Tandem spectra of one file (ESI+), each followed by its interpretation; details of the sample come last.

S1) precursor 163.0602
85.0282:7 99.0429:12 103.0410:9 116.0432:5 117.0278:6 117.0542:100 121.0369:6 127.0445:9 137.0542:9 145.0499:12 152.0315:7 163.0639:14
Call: The ion is C6H11O5+. Observed at 4.8 min.
Annotated peaks: m/z 85.0282 C4H5O2+ loss of C2H6O3; m/z 99.0429 C5H7O2+ loss of CH2O2 + H2O; m/z 117.0542 C5H9O3+ loss of CH2O2; m/z 145.0499 C6H9O4+ loss of H2O

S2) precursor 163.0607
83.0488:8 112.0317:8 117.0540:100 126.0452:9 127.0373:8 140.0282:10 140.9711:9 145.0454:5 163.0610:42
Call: The ion is C6H11O5+. Observed at 3.7 min.
Annotated peaks: m/z 83.0488 C5H7O+ loss of CH4O4; m/z 117.0540 C5H9O3+ loss of CH2O2; m/z 163.0610 precursor

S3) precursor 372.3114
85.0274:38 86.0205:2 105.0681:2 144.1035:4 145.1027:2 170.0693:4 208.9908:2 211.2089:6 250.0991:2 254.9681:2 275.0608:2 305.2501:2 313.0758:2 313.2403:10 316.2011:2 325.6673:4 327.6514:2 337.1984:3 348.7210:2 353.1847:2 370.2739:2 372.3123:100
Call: The ion is C21H42NO4+. Class: Fatty Acyls. Observed at 7.8 min.
Annotated peaks: m/z 85.0274 C4H5O2+; m/z 372.3123 precursor

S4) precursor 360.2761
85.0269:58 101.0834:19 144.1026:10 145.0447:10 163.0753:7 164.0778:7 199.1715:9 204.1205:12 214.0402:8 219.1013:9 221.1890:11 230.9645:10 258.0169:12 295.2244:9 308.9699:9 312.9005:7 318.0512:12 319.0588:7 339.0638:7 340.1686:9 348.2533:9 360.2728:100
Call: Level 3: CAR 12:0;O | C19H37NO5 | [M+H]+. Only the carbons, unsaturation and extra oxygens of the chain are known. Observed at 6.1 min.
Annotated peaks: m/z 144.1026 C7H14NO2+; m/z 163.0753 C10H11O2+; m/z 295.2244 C18H31O3+ loss of CH7NO2; m/z 360.2728 precursor

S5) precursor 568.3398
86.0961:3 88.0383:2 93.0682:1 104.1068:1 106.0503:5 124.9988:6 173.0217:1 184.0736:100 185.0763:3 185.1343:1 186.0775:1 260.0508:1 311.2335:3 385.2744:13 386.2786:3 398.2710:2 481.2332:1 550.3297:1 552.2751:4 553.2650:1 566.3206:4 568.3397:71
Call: Level 3: C30H50NO7P | [M+H]+ | LPC 22:6 or isomer. Class: lysophosphatidylcholine. Observed at 7.9 min.
Annotated peaks: m/z 86.0961 C5H12N+; m/z 104.1068 C5H14NO+; m/z 124.9988 C2H6O4P+; m/z 184.0736 C5H15NO4P+; m/z 550.3297 C30H49NO6P+ loss of H2O; m/z 568.3397 precursor

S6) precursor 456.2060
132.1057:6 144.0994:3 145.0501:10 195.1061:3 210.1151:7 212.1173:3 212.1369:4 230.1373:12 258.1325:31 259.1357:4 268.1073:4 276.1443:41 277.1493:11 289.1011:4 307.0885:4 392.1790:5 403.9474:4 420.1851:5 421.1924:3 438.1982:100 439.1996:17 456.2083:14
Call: Likely formula C18H33NO12 ([M+H]+, ion C18H34NO12+). Observed at 0.5 min.
Ranked candidates for C18H33NO12 [M+H]+: CC(C)CC(NCC1(O)OCC(O)C(OC2OC(CO)C(O)C(O)C2O)C1O)C(=O)O, p=0.30; CC(C)CC(NCC1(O)OC(CO)C(OC2OC(CO)C(O)C(O)C2O)C1O)C(=O)O, p=0.20; other, p=0.50
Annotated peaks: m/z 145.0501 C6H9O4+; m/z 230.1373 C11H20NO4+; m/z 258.1325 C12H20NO5+; m/z 276.1443 C12H22NO6+; m/z 420.1851 C18H30NO10+ loss of 2 H2O; m/z 438.1982 C18H32NO11+ loss of H2O; m/z 456.2083 precursor

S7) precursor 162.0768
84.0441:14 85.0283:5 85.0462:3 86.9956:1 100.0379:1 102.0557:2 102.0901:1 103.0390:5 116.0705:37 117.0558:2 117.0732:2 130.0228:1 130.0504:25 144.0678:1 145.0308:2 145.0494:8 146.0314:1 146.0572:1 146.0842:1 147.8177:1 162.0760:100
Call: Likely formula C6H11NO4 ([M+H]+, ion C6H12NO4+). Class: Carboxylic acids and derivatives. Observed at 0.3 min.
Ranked candidates for C6H11NO4 [M+H]+: Glutamic acid gamma methyl ester, COC(=O)CCC(N)C(=O)O, p=0.30; other, p=0.70
Annotated peaks: m/z 84.0441 C4H6NO+ loss of C2H6O3; m/z 85.0283 C4H5O2+ loss of C2H7NO2; m/z 102.0557 C4H8NO2+ loss of C2H4O2; m/z 103.0390 C4H7O3+ loss of C2H5NO; m/z 116.0705 C5H10NO2+ loss of CH2O2; m/z 130.0504 C5H8NO3+ loss of CH4O; m/z 145.0494 C6H9O4+ loss of NH3; m/z 162.0760 precursor

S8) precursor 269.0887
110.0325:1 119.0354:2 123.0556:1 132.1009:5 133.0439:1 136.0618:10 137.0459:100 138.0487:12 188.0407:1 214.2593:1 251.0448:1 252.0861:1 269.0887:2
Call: Best structure, with high confidence: Inosine, O=c1nc[nH]c2c1ncn2C1OC(CO)C(O)C1O (C10H12N4O5, [M+H]+). Class: Purine nucleosides. Observed at 0.4 min.
Ranked candidates for C10H12N4O5 [M+H]+: Inosine, O=c1nc[nH]c2c1ncn2C1OC(CO)C(O)C1O, p=0.90; other, p=0.10
Annotated peaks: m/z 136.0618 C7H8N2O+•; m/z 137.0459 C5H5N4O+; m/z 269.0887 precursor

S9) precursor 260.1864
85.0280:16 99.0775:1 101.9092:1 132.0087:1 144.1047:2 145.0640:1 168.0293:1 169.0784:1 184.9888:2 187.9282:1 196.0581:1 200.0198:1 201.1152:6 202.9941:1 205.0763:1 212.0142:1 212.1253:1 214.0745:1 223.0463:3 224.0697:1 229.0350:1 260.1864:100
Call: The ion is C13H26NO4+. Class: Fatty Acyls. Observed at 4.1 min.
Annotated peaks: m/z 85.0280 C4H5O2+; m/z 260.1864 precursor

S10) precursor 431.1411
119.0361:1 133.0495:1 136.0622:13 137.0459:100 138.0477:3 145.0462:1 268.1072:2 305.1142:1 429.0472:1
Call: Likely formula C16H22N4O10 ([M+H]+, ion C16H23N4O10+). Observed at 0.7 min.
Annotated peaks: m/z 136.0622 C7H8N2O+•; m/z 137.0459 C5H5N4O+

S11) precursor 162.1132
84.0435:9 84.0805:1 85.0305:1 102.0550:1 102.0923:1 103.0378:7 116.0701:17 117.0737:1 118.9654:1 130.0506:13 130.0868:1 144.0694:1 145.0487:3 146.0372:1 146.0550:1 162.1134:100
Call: The ion is C7H16NO3+. Observed at 0.3 min.
Annotated peaks: m/z 84.0435 C4H6NO+ loss of C3H10O2; m/z 103.0378 C4H7O3+ loss of C3H9N; m/z 116.0701 C5H10NO2+ loss of C2H6O; m/z 162.1134 precursor

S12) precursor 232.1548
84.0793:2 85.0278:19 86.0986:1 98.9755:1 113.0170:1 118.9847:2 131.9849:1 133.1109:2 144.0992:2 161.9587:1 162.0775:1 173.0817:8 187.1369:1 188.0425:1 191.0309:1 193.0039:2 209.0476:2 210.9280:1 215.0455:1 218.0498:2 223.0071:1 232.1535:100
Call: The ion is C11H22NO4+. Observed at 1.0 min.
Annotated peaks: m/z 85.0278 C4H5O2+; m/z 173.0817 C8H13O4+ loss of C3H9N; m/z 232.1535 precursor

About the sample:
Organism or sample type: Mus musculus
Instrument: maXis
Study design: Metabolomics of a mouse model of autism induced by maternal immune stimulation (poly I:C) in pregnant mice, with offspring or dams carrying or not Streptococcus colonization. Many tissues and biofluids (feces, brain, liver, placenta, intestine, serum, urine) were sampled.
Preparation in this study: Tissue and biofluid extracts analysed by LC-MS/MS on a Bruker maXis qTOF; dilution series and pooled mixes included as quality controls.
Sample metadata: treatment: poly I:C, Streptococcus; material: fetal liver
Project: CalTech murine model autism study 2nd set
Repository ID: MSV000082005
